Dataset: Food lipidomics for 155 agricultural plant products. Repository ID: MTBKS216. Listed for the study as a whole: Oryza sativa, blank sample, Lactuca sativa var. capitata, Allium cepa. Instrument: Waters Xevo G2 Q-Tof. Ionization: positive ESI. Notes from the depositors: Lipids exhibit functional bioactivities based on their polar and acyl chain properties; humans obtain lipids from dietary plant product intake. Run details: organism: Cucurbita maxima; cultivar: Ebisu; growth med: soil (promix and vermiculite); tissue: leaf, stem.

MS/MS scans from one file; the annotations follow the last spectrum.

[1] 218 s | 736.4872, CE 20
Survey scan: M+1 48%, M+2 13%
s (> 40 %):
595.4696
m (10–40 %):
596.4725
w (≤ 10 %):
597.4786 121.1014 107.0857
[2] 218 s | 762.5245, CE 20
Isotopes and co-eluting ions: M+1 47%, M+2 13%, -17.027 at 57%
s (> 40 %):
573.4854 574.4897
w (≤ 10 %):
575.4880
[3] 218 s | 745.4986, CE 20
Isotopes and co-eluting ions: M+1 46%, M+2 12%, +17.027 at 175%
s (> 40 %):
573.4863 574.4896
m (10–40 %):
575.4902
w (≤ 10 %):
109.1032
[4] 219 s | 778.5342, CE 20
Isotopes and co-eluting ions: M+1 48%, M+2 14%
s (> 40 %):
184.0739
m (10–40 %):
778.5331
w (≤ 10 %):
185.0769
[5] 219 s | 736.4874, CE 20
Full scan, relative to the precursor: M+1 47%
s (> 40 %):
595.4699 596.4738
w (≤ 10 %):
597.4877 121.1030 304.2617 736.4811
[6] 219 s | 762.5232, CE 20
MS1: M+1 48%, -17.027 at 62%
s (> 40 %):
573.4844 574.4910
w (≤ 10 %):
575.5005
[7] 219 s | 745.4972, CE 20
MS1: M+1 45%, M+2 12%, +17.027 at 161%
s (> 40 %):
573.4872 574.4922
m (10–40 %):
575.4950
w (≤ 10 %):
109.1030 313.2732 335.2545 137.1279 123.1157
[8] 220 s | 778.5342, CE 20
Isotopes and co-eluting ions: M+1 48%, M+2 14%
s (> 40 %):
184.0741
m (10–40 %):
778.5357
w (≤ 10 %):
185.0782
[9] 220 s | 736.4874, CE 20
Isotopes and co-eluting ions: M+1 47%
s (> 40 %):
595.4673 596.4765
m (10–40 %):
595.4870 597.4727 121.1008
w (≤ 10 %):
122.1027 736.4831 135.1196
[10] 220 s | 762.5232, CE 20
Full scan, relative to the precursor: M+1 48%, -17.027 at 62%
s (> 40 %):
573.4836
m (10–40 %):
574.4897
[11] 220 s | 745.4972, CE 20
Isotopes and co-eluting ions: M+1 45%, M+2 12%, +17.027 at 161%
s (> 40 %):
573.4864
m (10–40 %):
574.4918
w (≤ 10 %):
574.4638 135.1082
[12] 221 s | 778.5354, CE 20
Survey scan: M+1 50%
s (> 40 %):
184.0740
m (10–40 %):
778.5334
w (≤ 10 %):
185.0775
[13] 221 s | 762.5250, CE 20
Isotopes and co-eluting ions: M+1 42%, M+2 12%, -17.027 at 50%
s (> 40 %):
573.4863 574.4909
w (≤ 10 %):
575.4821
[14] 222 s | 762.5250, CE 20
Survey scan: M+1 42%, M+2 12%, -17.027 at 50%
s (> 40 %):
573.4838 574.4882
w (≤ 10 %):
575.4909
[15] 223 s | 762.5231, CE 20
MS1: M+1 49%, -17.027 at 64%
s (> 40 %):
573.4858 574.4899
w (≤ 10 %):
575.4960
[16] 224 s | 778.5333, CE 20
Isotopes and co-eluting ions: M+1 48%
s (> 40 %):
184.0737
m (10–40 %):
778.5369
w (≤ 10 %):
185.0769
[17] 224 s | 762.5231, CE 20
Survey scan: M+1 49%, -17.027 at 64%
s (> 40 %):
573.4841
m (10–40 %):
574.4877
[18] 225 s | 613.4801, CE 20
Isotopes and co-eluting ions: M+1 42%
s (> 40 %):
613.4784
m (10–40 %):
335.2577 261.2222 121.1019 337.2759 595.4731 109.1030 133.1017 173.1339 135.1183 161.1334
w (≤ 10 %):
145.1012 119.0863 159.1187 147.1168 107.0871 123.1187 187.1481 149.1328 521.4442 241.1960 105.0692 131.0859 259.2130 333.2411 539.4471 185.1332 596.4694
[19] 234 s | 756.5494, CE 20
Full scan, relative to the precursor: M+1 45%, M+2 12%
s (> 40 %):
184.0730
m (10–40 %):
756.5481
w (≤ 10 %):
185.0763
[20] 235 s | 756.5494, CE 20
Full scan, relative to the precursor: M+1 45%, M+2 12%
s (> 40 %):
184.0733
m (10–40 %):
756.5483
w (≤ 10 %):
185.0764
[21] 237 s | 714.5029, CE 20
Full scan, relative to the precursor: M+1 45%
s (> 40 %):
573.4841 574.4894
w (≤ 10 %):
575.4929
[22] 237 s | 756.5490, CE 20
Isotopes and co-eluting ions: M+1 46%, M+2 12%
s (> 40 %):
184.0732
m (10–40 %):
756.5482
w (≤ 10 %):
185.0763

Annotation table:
1 (736.4872): phosphatidylethanolamine; PE 36:6; C41H70NO8P; [M+H]+. Only the total of carbons and double bonds is known.
Peak formulas, by exact mass: 107.0857 C8H11+
2 (762.5245): Fragments are those of a phosphatidylglycerol (or its isomer BMP). Mass fits PG 34:3, C40H73O10P, as [M+NH4]+. Sum composition; the individual chains are not resolved.
3 (745.4986): Ion C40H74O10P+, likely [M+H]+ of C40H73O10P; structure open. Class: Glycerophospholipids.
Peak formulas, by exact mass: 573.4863 C37H65O4+
4 (778.5342): Ion C44H77NO8P+, likely [M+H]+ of C44H76NO8P; structure open. Class: Glycerophospholipids.
5 (736.4874): Level 3: PE 36:6 | C41H70NO8P | [M+H]+.
Peak formulas, by exact mass: 597.4877 C39H65O4+ | 304.2617 C20H34NO+
6 (762.5232): The ion is C40H77NO10P+. Class: Glycerophospholipids.
Peak formulas, by exact mass: 574.4910 C33H69NO4P+
7 (745.4972): Ion C40H74O10P+, likely [M+H]+ of C40H73O10P; structure open. Class: Glycerophospholipids.
Peak formulas, by exact mass: 573.4872 C37H65O4+ | 335.2545 C21H35O3+ | 313.2732 C19H37O3+ | 123.1157 C9H15+ | 109.1030 C8H13+
8 (778.5342): Ion C44H77NO8P+, likely [M+H]+ of C44H76NO8P; structure open. Class: Glycerophospholipids.
9 (736.4874): Level 3: PE 36:6 | C41H70NO8P | [M+H]+.
Peak formulas, by exact mass: 736.4831 C41H71NO8P+ precursor | 596.4765 C35H67NO4P+
10 (762.5232): Level 3: PG 34:3 | C40H73O10P | [M+NH4]+.
11 (745.4972): Ion C40H74O10P+, likely [M+H]+ of C40H73O10P; structure open. Class: Glycerophospholipids.
Peak formulas, by exact mass: 573.4864 C37H65O4+
12 (778.5354): Ion C44H77NO8P+, likely [M+H]+ of C44H76NO8P; structure open. Class: Glycerophospholipids.
13 (762.5250): The ion is C40H77NO10P+. Class: Glycerophospholipids.
Peak formulas, by exact mass: 573.4863 C37H65O4+
14 (762.5250): Level 3: PG 34:3 | C40H73O10P | [M+NH4]+.
15 (762.5231): [M+NH4]+ of PG 34:3, C40H73O10P (rule-based lipid annotation). Sum composition; the individual chains are not resolved.
16 (778.5333): Ion C44H77NO8P+, likely [M+H]+ of C44H76NO8P; structure open. Class: Glycerophospholipids.
17 (762.5231): Level 3: PG 34:3 | C40H73O10P | [M+NH4]+.
18 (613.4801): Ion C39H65O5+, likely [M+H]+ of C39H64O5; structure open. Class: Glycerolipids.
Peak formulas, by exact mass: 613.4784 C39H65O5+ precursor | 595.4731 C39H63O4+ (H2O lost) | 539.4471 C36H59O3+ (C3H6O2 lost) | 337.2759 C21H37O3+ | 335.2577 C21H35O3+ | 333.2411 C21H33O3+ | 261.2222 C18H29O+ | 241.1960 C18H25+ | 187.1481 C14H19+ | 185.1332 C14H17+ | 173.1339 C13H17+ | 161.1334 C12H17+ | 149.1328 C11H17+ | 147.1168 C11H15+ | 145.1012 C11H13+ | 135.1183 C10H15+ | 133.1017 C10H13+ | 131.0859 C10H11+ | 119.0863 C9H11+ | 109.1030 C8H13+ | 107.0871 C8H11+ | 105.0692 C8H9+
19 (756.5494): phosphatidylcholine; PC 34:3; C42H78NO8P; [M+H]+.
Peak formulas, by exact mass: 756.5481 C42H79NO8P+ precursor | 184.0730 C5H15NO4P+
20 (756.5494): [M+H]+ of PC 34:3, C42H78NO8P (rule-based lipid annotation).
Peak formulas, by exact mass: 756.5483 C42H79NO8P+ precursor | 184.0733 C5H15NO4P+
21 (714.5029): PE 34:3, C39H72NO8P, [M+H]+; phosphatidylethanolamine by its class-specific fragments. Sum composition; the individual chains are not resolved.
Peak formulas, by exact mass: 573.4841 C37H65O4+
22 (756.5490): [M+H]+ of PC 34:3, C42H78NO8P (rule-based lipid annotation).
Peak formulas, by exact mass: 756.5482 C42H79NO8P+ precursor | 184.0732 C5H15NO4P+
